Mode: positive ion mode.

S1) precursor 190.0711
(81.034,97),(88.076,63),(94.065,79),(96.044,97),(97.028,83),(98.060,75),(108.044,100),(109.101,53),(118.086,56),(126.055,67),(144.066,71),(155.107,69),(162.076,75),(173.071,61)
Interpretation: The ion is C7H12NO5+. Estimated probability 0.98. RT 9.0 min.
Fragment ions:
- 162.076 = C6H12NO4+ loss of CO
- 144.066 = C6H10NO3+ loss of CH2O2
- 126.055 = C6H8NO2+ loss of CH2O2 + H2O
- 118.086 = C5H12NO2+ loss of C2O3
- 108.044 = C6H6NO+ loss of CH6O4
- 98.060 = C5H8NO+ loss of C2H4O4
- 97.028 = C5H5O2+ loss of C2H7NO3
- 96.044 = C5H6NO+ loss of C2H6O4
- 94.065 = C6H8N+ loss of CH4O5
- 88.076 = C4H10NO+ loss of C3H2O4
- 81.034 = C5H5O+ loss of C2H7NO4

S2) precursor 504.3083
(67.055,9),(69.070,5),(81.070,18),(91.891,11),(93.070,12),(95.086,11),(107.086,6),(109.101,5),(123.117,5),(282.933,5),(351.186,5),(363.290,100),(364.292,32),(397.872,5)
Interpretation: Fragments are those of a lysophosphatidylethanolamine. Mass fits LPE 20:3, C25H46NO7P, as [M+H]+. RT 5.0 min.
Fragment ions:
- 363.290 = C23H39O3+ loss of C2H8NO4P
- 123.117 = C9H15+
- 109.101 = C8H13+
- 107.086 = C8H11+
- 95.086 = C7H11+
- 93.070 = C7H9+
- 81.070 = C6H9+
- 69.070 = C5H9+
- 67.055 = C5H7+

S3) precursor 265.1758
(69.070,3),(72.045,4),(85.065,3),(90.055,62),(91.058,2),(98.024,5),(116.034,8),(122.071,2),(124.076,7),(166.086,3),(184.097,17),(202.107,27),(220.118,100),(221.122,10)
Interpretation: The ion is C11H25N2O5+. Likely class: Carboxylic acids and derivatives. Estimated probability 0.98. RT 0.5 min.
Fragment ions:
- 220.118 = C9H18NO5+ loss of C2H7N
- 202.107 = C9H16NO4+ loss of C2H9NO
- 184.097 = C9H14NO3+ loss of C2H11NO2
- 124.076 = C7H10NO+ loss of C4H15NO4
- 116.034 = C4H6NO3+ loss of C7H19NO2
- 98.024 = C4H4NO2+ loss of C7H21NO3
- 90.055 = C3H8NO2+ loss of C8H17NO3

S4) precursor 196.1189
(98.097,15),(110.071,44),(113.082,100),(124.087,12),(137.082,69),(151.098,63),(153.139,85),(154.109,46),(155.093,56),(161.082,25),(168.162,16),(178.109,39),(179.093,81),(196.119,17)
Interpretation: The ion is C8H14N5O+. Estimated probability 0.98. RT 7.7 min.
Fragment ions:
- 196.119 = precursor
- 179.093 = C8H11N4O+ loss of NH3
- 178.109 = C8H12N5+ loss of H2O
- 161.082 = C8H9N4+ loss of H2O + NH3
- 155.093 = C6H11N4O+ loss of C2H3N
- 154.109 = C6H12N5+ loss of C2H2O
- 151.098 = C7H11N4+ loss of CH3NO
- 137.082 = C6H9N4+ loss of C2H5NO
- 124.087 = C6H10N3+ loss of C2H4N2O
- 113.082 = C4H9N4+ loss of C4H5NO
- 110.071 = C5H8N3+ loss of C3H6N2O
- 98.097 = C6H12N+ loss of C2H2N4O

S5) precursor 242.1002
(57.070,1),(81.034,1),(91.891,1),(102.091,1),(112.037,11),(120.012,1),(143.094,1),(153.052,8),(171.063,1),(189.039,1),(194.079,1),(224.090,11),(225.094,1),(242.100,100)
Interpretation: [M+Na]+ of pantothenic acid (C9H17NO5); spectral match. CC(C)(CO)C(O)C(=O)NCCC(=O)O. RT 0.5 min.
Fragment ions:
- 242.100 = precursor
- 224.090 = C9H15NNaO4+ loss of H2O
- 194.079 = C8H13NNaO3+ loss of CH4O2
- 171.063 = C6H12NaO4+ loss of C3H5NO
- 153.052 = C6H10NaO3+ loss of C3H7NO2
- 112.037 = C3H7NNaO2+ loss of C6H10O3

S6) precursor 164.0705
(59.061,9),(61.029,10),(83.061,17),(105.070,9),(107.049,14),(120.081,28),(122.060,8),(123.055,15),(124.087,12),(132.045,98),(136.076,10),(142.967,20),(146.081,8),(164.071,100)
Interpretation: The ion is C9H10NO2+. Estimated probability 0.94. RT 4.2 min.
Fragment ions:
- 164.071 = precursor
- 136.076 = C8H10NO+ loss of CO
- 132.045 = C8H6NO+ loss of CH4O
- 122.060 = C7H8NO+ loss of C2H2O
- 120.081 = C8H10N+ loss of CO2
- 107.049 = C7H7O+ loss of C2H3NO
- 105.070 = C8H9+ loss of CHNO2
- 61.029 = C2H5O2+ loss of C7H5N

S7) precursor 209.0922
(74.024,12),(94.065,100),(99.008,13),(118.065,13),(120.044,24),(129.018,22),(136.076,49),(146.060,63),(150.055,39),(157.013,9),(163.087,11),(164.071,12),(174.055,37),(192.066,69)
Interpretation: C10H12N2O3, seen as [M+H]+. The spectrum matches Kynurenine, C(C(=O)c1ccccc1N)C(N)C(=O)O (MSI level 2). RT 0.5 min.
Fragment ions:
- 192.066 = C10H10NO3+ loss of NH3
- 174.055 = C10H8NO2+ loss of H2O + NH3
- 164.071 = C9H10NO2+ loss of CH3NO
- 163.087 = C9H11N2O+ loss of CH2O2
- 150.055 = C8H8NO2+ loss of C2H5NO
- 146.060 = C9H8NO+ loss of CH5NO2
- 136.076 = C8H10NO+ (piece *CC(=O)c1ccccc1N)
- 120.044 = C7H6NO+ (piece *C(=O)c1ccccc1N)
- 118.065 = C8H8N+ loss of C2H5NO3
- 99.008 = C4H3O3+ loss of C6H10N2
- 94.065 = C6H8N+ (piece *c1ccccc1N)
- 74.024 = C2H4NO2+ loss of C8H9NO

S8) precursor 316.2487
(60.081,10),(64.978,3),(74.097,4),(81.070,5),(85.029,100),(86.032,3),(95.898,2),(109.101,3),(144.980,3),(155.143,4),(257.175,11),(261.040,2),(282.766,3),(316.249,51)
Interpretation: [M+H]+ of CAR 10:0, C17H33NO4; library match, given at the level the spectrum supports. (acylcarnitine). RT 3.8 min.
Fragment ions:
- 316.249 = precursor
- 257.175 = C14H25O4+ loss of C3H9N
- 155.143 = C10H19O+ loss of C7H15NO3
- 85.029 = C4H5O2+
- 81.070 = C6H9+
- 60.081 = C3H10N+

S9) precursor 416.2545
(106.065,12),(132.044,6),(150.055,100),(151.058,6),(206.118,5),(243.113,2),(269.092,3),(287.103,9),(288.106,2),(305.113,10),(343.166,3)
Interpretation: C23H34N3O4+; most likely C23H30N2O4 as [M+NH4]+. No structure assigned. Likely class: Benzene and substituted derivatives. Estimated probability 0.97. RT 5.7 min.
Fragment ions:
- 287.103 = C15H15N2O4+ loss of C8H19N
- 206.118 = C12H16NO2+
- 150.055 = C8H8NO2+
- 132.044 = C8H6NO+
- 106.065 = C7H8N+
Structure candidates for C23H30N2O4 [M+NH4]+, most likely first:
- CC(C)COC(=O)Nc1ccc(Cc2ccc(NC(=O)OCC(C)C)cc2)cc1: 0.10
- CC(C)(C)OC(=O)Nc1ccc(Cc2ccc(NC(=O)OC(C)(C)C)cc2)cc1: 0.09
- CCC(C)OC(=O)Nc1ccc(Cc2ccc(NC(=O)OC(C)CC)cc2)cc1: 0.06
- CCCCOC(=O)Nc1ccc(Cc2ccc(NC(=O)OCCCC)cc2)cc1: 0.05
- CC(C)(C)OC(=O)c1cc(Cc2ccc(N)c(C(=O)OC(C)(C)C)c2)ccc1N: 0.03
- none of these: 0.67

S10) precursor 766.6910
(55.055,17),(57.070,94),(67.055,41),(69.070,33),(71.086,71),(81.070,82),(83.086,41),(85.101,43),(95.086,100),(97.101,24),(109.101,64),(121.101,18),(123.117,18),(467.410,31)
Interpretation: Tentative composition C47H92NO6+. RT 7.2 min.
Fragment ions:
- 467.410 = C29H55O4+
- 123.117 = C9H15+
- 121.101 = C9H13+
- 109.101 = C8H13+
- 97.101 = C7H13+
- 95.086 = C7H11+
- 85.101 = C6H13+
- 83.086 = C6H11+
- 81.070 = C6H9+
- 71.086 = C5H11+
- 69.070 = C5H9+
- 67.055 = C5H7+
- 57.070 = C4H9+
- 55.055 = C4H7+

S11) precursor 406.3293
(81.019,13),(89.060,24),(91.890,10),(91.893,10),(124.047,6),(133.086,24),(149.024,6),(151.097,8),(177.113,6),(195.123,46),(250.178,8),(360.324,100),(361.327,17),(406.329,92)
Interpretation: C23H45NNaO3+; most likely C23H45NO3 as [M+Na]+. No structure assigned. Another ion of the same compound would help confirm this. Estimated probability 0.91. RT 6.8 min.
Fragment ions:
- 406.329 = precursor
- 360.324 = C22H43NNaO+ loss of CH2O2
- 250.178 = C13H25NNaO2+ loss of C10H20O

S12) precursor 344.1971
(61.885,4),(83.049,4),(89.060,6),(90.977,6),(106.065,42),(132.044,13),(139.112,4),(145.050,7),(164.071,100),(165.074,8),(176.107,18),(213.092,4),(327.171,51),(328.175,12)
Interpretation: C19H26N3O3+; most likely C19H22N2O3 as [M+NH4]+. No structure assigned. Likely class: Benzene and substituted derivatives. Estimated probability 0.97. RT 4.2 min.
Fragment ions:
- 327.171 = C19H23N2O3+ loss of NH3
- 176.107 = C11H14NO+ loss of C8H12N2O2
- 164.071 = C9H10NO2+ loss of C10H16N2O
- 139.112 = C9H15O+
- 132.044 = C8H6NO+
- 106.065 = C7H8N+
Structure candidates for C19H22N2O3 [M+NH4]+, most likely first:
- COC(=O)Nc1ccc(Cc2ccc(NC(=O)C(C)C)cc2)cc1: 0.47
- CCCC(=O)Nc1ccc(Cc2ccc(NC(=O)OC)cc2)cc1 (in silico): 0.04
- none of these: 0.49

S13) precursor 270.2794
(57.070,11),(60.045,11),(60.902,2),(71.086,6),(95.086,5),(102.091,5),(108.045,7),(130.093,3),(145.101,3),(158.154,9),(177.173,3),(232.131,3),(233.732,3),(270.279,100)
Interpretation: C17H36NO+; most likely C17H35NO as [M+H]+. No structure assigned. Estimated probability 0.94. RT 6.4 min.
Fragment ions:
- 270.279 = precursor
- 158.154 = C9H20NO+ loss of C8H16
- 102.091 = C5H12NO+ loss of C12H24
- 95.086 = C7H11+ loss of C10H25NO
- 71.086 = C5H11+ loss of C12H25NO
- 60.045 = C2H6NO+
- 57.070 = C4H9+
Structure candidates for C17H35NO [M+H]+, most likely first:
- N-pentadecylacetamide, CCCCCCCCCCCCCCCNC(C)=O: 0.22
- Capsi-amide, CC(=O)NCCCCCCCCCCCCC(C)C: 0.18
- N-octylnonanamide, CCCCCCCCNC(=O)CCCCCCCC: 0.05
- N-dodecylpentanamide, CCCCCCCCCCCCNC(=O)CCCC: 0.03
- none of these: 0.52

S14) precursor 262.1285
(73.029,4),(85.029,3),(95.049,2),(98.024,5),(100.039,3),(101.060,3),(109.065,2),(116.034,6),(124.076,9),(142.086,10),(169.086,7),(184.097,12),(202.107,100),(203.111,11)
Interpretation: C11H20NO6+; most likely C11H19NO6 as [M+H]+. No structure assigned. Likely class: Carboxylic acids and derivatives. Estimated probability 0.98. RT 1.4 min.
Fragment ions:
- 202.107 = C9H16NO4+ loss of C2H4O2
- 184.097 = C9H14NO3+ loss of C2H6O3
- 169.086 = C9H13O3+ loss of C2H7NO3
- 142.086 = C7H12NO2+ loss of C4H8O4
- 124.076 = C7H10NO+ loss of C4H10O5
- 116.034 = C4H6NO3+ loss of C7H14O3
- 98.024 = C4H4NO2+ loss of C7H16O4
- 73.029 = C3H5O2+ loss of C8H15NO4
Structure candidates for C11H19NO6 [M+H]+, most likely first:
- CC(=O)OCC(C)(C)C(O)C(=O)NCCC(=O)O (in silico): 0.12
- CC(=O)OC(=O)CCNC(=O)C(O)C(C)(C)CO: 0.05
- none of these: 0.83

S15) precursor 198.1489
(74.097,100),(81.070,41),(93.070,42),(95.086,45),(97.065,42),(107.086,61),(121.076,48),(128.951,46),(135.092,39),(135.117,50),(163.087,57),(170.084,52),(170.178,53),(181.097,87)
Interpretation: The ion is C11H20NO2+. Estimated probability 0.98. RT 3.1 min.
Fragment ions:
- 135.117 = C10H15+ loss of CH5NO2
- 107.086 = C8H11+ loss of C3H9NO2
- 97.065 = C6H9O+ loss of C5H11NO
- 95.086 = C7H11+ loss of C4H9NO2
- 93.070 = C7H9+ loss of C4H11NO2
- 81.070 = C6H9+ loss of C5H11NO2
- 74.097 = C4H12N+ loss of C7H8O2

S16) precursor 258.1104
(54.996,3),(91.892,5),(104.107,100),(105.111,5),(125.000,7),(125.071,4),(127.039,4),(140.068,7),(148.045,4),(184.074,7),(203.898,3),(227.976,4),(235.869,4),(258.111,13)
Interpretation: The ion is C8H21NO6P+. Estimated probability 1.00. RT 0.9 min.
Fragment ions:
- 258.111 = precursor
- 184.074 = C5H15NO4P+ loss of C3H6O2
- 127.039 = C6H7O3+ loss of C2H14NO3P
- 125.000 = C2H6O4P+ loss of C6H15NO2
- 104.107 = C5H14NO+ loss of C3H7O5P

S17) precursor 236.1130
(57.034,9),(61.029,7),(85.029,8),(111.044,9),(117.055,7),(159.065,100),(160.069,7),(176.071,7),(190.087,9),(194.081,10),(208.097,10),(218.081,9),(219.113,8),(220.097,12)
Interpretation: The ion is C9H18NO6+. Estimated probability 0.99. RT 2.6 min.
Fragment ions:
- 159.065 = C7H11O4+ loss of C2H7NO2
- 117.055 = C5H9O3+ loss of C4H9NO3
- 111.044 = C6H7O2+ loss of C3H11NO4
- 85.029 = C4H5O2+ loss of C5H13NO4
- 61.029 = C2H5O2+ loss of C7H13NO4
- 57.034 = C3H5O+ loss of C6H13NO5
Structure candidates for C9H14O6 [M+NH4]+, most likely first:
- triacetin, CC(=O)OCC(COC(C)=O)OC(C)=O: 0.22
- none of these: 0.78

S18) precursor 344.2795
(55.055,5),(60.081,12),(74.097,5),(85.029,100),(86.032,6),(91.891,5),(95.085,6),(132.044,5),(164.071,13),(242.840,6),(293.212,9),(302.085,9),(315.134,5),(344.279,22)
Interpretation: The ion is C19H38NO4+. Likely class: Fatty Acyls. Estimated probability 0.98. RT 4.3 min.
Fragment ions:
- 344.279 = precursor
- 95.085 = C7H11+
- 85.029 = C4H5O2+
- 74.097 = C4H12N+
- 60.081 = C3H10N+
- 55.055 = C4H7+

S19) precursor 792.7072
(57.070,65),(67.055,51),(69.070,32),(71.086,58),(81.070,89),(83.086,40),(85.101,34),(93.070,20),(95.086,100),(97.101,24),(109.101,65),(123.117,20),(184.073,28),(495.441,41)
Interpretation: The ion is C49H94NO6+. Likely class: Glycerolipids. Estimated probability 0.99. RT 6.8 min.
Fragment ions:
- 495.441 = C31H59O4+
- 184.073 = C9H12O4+•
- 123.117 = C9H15+
- 109.101 = C8H13+
- 97.101 = C7H13+
- 95.086 = C7H11+
- 93.070 = C7H9+
- 85.101 = C6H13+
- 83.086 = C6H11+
- 81.070 = C6H9+
- 71.086 = C5H11+
- 69.070 = C5H9+
- 67.055 = C5H7+
- 57.070 = C4H9+

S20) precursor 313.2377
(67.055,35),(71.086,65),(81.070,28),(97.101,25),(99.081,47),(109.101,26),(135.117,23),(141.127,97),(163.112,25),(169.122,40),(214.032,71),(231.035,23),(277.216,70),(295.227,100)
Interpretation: The ion is C18H33O4+. Estimated probability 1.00. RT 4.0 min.
Fragment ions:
- 295.227 = C18H31O3+ loss of H2O
- 277.216 = C18H29O2+ loss of 2 H2O
- 169.122 = C10H17O2+ loss of C8H16O2
- 163.112 = C11H15O+ loss of C7H18O3
- 141.127 = C9H17O+ loss of C9H16O3
- 135.117 = C10H15+ loss of C8H18O4
- 109.101 = C8H13+
- 99.081 = C6H11O+
- 97.101 = C7H13+
- 81.070 = C6H9+
- 71.086 = C5H11+
- 67.055 = C5H7+

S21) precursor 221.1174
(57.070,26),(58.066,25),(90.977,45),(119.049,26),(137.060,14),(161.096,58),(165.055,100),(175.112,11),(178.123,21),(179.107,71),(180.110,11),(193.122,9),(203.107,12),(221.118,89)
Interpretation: The ion is C13H17O3+. Estimated probability 1.00. RT 5.3 min.
Fragment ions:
- 221.118 = precursor
- 203.107 = C13H15O2+ loss of H2O
- 193.122 = C12H17O2+ loss of CO
- 179.107 = C11H15O2+ loss of C2H2O
- 175.112 = C12H15O+ loss of CH2O2
- 165.055 = C9H9O3+ loss of C4H8
- 161.096 = C11H13O+ loss of C2H4O2
- 137.060 = C8H9O2+ loss of C5H8O
- 119.049 = C8H7O+ loss of C5H10O2
- 57.070 = C4H9+ loss of C9H8O3

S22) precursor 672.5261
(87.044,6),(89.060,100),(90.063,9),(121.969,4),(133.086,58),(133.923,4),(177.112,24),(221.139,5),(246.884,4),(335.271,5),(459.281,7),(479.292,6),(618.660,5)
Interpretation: C34H74NO11+; most likely C34H70O11 as [M+NH4]+. No structure assigned. Likely class: Organooxygen compounds. Estimated probability 0.90. RT 6.2 min.
Fragment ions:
- 459.281 = C20H43O11+
- 221.139 = C10H21O5+
- 177.112 = C8H17O4+
- 133.086 = C6H13O3+
- 89.060 = C4H9O2+
- 87.044 = C4H7O2+
Structure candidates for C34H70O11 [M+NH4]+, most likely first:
- CCCCCCCCCCCCCCOCCOCCOCCOCCOCCOCCOCCOCCOCCOCCO: 0.28
- CCCCCCCCCCCCC(C)OCCOCCOCCOCCOCCOCCOCCOCCOCCOCCO (in silico): 0.05
- none of these: 0.67

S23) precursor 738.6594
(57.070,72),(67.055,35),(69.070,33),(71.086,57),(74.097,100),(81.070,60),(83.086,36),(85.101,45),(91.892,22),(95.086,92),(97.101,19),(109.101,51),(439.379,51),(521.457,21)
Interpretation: The ion is C45H88NO6+. Likely class: Glycerolipids. Estimated probability 0.97. RT 7.0 min.
Fragment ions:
- 521.457 = C33H61O4+
- 439.379 = C27H51O4+
- 109.101 = C8H13+
- 97.101 = C7H13+
- 95.086 = C7H11+
- 85.101 = C6H13+
- 83.086 = C6H11+
- 81.070 = C6H9+
- 71.086 = C5H11+
- 69.070 = C5H9+
- 67.055 = C5H7+
- 57.070 = C4H9+

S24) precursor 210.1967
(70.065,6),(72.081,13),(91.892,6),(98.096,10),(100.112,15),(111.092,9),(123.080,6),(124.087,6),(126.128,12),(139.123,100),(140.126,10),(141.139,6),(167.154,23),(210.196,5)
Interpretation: The ion is C12H24N3+. Estimated probability 0.98. RT 7.1 min.
Fragment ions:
- 210.196 = precursor
- 167.154 = C10H19N2+ loss of C2H5N
- 141.139 = C8H17N2+ loss of C4H7N
- 139.123 = C8H15N2+ loss of C4H9N
- 126.128 = C8H16N+ loss of C4H8N2
- 124.087 = C6H10N3+ loss of C6H14
- 111.092 = C6H11N2+ loss of C6H13N
- 100.112 = C6H14N+ loss of C6H10N2
- 98.096 = C6H12N+ loss of C6H12N2
- 72.081 = C4H10N+ loss of C8H14N2
- 70.065 = C4H8N+ loss of C8H16N2

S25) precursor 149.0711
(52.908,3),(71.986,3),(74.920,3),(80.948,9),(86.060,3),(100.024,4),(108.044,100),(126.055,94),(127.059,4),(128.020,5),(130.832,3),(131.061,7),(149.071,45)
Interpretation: The ion is C8H9N2O+. Estimated probability 0.96. RT 6.5 min.
Fragment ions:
- 149.071 = precursor
- 131.061 = C8H7N2+ loss of H2O
- 108.044 = C6H6NO+ loss of C2H3N

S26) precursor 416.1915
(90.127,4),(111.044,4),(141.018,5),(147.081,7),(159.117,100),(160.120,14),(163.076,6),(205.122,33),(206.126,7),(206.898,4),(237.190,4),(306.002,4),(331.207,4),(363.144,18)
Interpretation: C19H30NO9+; most likely C19H26O9 as [M+NH4]+. No structure assigned. Estimated probability 0.95. RT 2.8 min.
Fragment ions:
- 363.144 = C19H23O7+ loss of 2 H2O + NH3
- 205.122 = C13H17O2+
- 163.076 = C10H11O2+
- 159.117 = C12H15+
- 147.081 = C10H11O+
- 141.018 = C6H5O4+
- 111.044 = C6H7O2+

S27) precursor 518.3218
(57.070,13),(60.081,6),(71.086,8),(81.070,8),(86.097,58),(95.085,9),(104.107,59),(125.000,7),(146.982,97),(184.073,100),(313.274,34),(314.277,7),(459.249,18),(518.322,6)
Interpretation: The ion is C24H50NNaO7P+. Likely class: Glycerophospholipids. Estimated probability 1.00. RT 5.0 min.
Fragment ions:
- 518.322 = precursor
- 459.249 = C21H41NaO7P+ loss of C3H9N
- 313.274 = C19H37O3+
- 146.982 = C2H5NaO4P+
- 104.107 = C5H14NO+
- 95.085 = C7H11+
- 86.097 = C5H12N+
- 81.070 = C6H9+
- 71.086 = C5H11+
- 60.081 = C3H10N+
- 57.070 = C4H9+

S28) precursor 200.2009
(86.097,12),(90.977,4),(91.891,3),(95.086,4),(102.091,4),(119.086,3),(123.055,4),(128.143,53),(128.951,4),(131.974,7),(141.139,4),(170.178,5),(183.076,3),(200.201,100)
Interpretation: The ion is C12H26NO+. Estimated probability 0.98. RT 4.9 min.
Fragment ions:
- 200.201 = precursor
- 128.143 = C8H18N+ loss of C4H8O
- 102.091 = C5H12NO+ loss of C7H14
- 95.086 = C7H11+ loss of C5H15NO
- 86.097 = C5H12N+ loss of C7H14O

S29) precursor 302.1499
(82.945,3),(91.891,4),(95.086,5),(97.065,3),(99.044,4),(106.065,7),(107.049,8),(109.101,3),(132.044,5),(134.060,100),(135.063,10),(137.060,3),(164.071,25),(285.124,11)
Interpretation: C16H20N3O3+; most likely C16H16N2O3 as [M+NH4]+. No structure assigned. Estimated probability 0.86. RT 3.7 min.
Fragment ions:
- 285.124 = C16H17N2O3+ loss of NH3
- 164.071 = C9H10NO2+ loss of C7H10N2O
- 134.060 = C8H8NO+ loss of C8H12N2O2
- 132.044 = C8H6NO+ loss of C8H14N2O2
- 107.049 = C7H7O+ loss of C9H13N3O2
- 106.065 = C7H8N+ loss of C9H12N2O3
- 95.086 = C7H11+
Structure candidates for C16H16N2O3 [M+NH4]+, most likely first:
- COC(=O)Nc1ccc(Cc2ccc(NC=O)cc2)cc1 (in silico): 0.19
- none of these: 0.81

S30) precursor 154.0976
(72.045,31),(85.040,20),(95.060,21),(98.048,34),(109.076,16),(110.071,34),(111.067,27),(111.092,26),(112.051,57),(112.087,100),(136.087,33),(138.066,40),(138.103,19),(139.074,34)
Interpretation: The ion is C7H12N3O+. Estimated probability 1.00. RT 7.9 min.
Fragment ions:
- 139.074 = C6H9N3O+•
- 138.066 = C6H8N3O+ loss of CH4
- 136.087 = C7H10N3+ loss of H2O
- 112.087 = C5H10N3+ loss of C2H2O
- 112.051 = C4H6N3O+ loss of C3H6
- 111.092 = C6H11N2+ loss of HNCO
- 110.071 = C5H8N3+ loss of C2H4O
- 109.076 = C6H9N2+ loss of CH3NO
- 95.060 = C5H7N2+ loss of C2H5NO
- 85.040 = C3H5N2O+ loss of C4H7N
- 72.045 = C3H6NO+ loss of C4H6N2

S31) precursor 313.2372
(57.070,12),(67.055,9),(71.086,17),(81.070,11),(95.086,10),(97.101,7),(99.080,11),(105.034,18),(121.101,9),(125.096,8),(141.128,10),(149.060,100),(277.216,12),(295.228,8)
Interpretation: C18H33O4+; most likely C18H32O4 as [M+H]+. No structure assigned. Estimated probability 0.74. RT 4.8 min.
Fragment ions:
- 277.216 = C18H29O2+ loss of 2 H2O
- 149.060 = C9H9O2+ loss of C9H24O2
- 141.128 = C9H17O+ loss of C9H16O3
- 125.096 = C8H13O+ loss of C10H20O3
- 121.101 = C9H13+ loss of C9H20O4
- 105.034 = C7H5O+
- 99.080 = C6H11O+
- 97.101 = C7H13+
- 95.086 = C7H11+
- 81.070 = C6H9+
- 71.086 = C5H11+
- 67.055 = C5H7+
- 57.070 = C4H9+

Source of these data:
Organism or sample type: Homo sapiens
Mass spectrometer: Q Exactive
Study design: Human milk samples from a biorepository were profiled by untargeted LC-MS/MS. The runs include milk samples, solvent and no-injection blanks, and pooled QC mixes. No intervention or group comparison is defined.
Material: human milk
Keywords: Human milk, Breastmilk
